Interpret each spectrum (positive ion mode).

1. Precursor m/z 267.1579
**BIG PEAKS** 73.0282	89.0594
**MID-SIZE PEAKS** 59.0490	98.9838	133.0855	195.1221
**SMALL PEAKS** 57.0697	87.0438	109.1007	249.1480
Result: Composition C15H23O4+; not identified further. Confidence 1.00. Eluted at 1.6 min.
Fragment ions: m/z 57.0697 C4H9+; m/z 59.0490 C3H7O+; m/z 73.0282 C3H5O2+ (C12H18O2 lost); m/z 87.0438 C4H7O2+ (C11H16O2 lost); m/z 109.1007 C8H13+ (C7H10O4 lost); m/z 249.1480 C15H21O3+ (H2O lost)

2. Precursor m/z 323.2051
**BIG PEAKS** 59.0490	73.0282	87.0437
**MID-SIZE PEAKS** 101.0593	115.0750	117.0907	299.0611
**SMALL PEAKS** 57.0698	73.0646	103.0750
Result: Ion C15H31O7+, likely [M+H]+ of C15H30O7; structure open. Confidence 0.93. Eluted at 1.6 min.
Fragment ions: m/z 57.0698 C4H9+; m/z 59.0490 C3H7O+; m/z 73.0282 C3H5O2+; m/z 73.0646 C4H9O+; m/z 87.0437 C4H7O2+; m/z 101.0593 C5H9O2+; m/z 103.0750 C5H11O2+; m/z 115.0750 C6H11O2+; m/z 117.0907 C6H13O2+

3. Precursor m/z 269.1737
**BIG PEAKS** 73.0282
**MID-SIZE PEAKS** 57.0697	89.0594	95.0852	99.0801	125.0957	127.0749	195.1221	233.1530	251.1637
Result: Composition C15H25O4+; not identified further. Confidence 0.99. Eluted at 1.6 min.
Fragment ions: m/z 57.0697 C4H9+; m/z 73.0282 C3H5O2+ (C12H20O2 lost); m/z 95.0852 C7H11+ (C8H14O4 lost); m/z 99.0801 C6H11O+ (C9H14O3 lost); m/z 125.0957 C8H13O+ (C7H12O3 lost); m/z 127.0749 C7H11O2+ (C8H14O2 lost); m/z 233.1530 C15H21O2+ (2 H2O lost); m/z 251.1637 C15H23O3+ (H2O lost)

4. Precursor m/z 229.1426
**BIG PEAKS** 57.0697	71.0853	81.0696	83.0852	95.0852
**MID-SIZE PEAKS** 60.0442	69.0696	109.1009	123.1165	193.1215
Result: Ion C12H21O4+, likely [M+H]+ of C12H20O4; structure open. Confidence 0.98. Eluted at 1.6 min.
Fragment ions: m/z 57.0697 C4H9+ (C8H12O4 lost); m/z 69.0696 C5H9+ (C7H12O4 lost); m/z 71.0853 C5H11+ (C7H10O4 lost); m/z 81.0696 C6H9+ (C6H12O4 lost); m/z 83.0852 C6H11+ (C6H10O4 lost); m/z 95.0852 C7H11+ (C5H10O4 lost); m/z 109.1009 C8H13+ (C4H8O4 lost); m/z 123.1165 C9H15+ (C3H6O4 lost); m/z 193.1215 C12H17O2+ (2 H2O lost)

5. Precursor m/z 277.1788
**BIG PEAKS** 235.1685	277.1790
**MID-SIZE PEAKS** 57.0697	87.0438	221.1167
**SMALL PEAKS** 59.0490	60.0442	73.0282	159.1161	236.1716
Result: Composition C17H25O3+; not identified further. Confidence 0.99. Eluted at 1.6 min.
Fragment ions: m/z 57.0697 C4H9+; m/z 59.0490 C3H7O+; m/z 73.0282 C3H5O2+; m/z 87.0438 C4H7O2+ (C13H18O lost); m/z 159.1161 C12H15+ (C5H10O3 lost); m/z 221.1167 C13H17O3+ (C4H8 lost); m/z 235.1685 C15H23O2+ (C2H2O lost); m/z 277.1790 precursor

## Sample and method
Species: Archangium primigenium
Instrument: Orbitrap Fusion
This injection: method: Orbitrap Fusion
Data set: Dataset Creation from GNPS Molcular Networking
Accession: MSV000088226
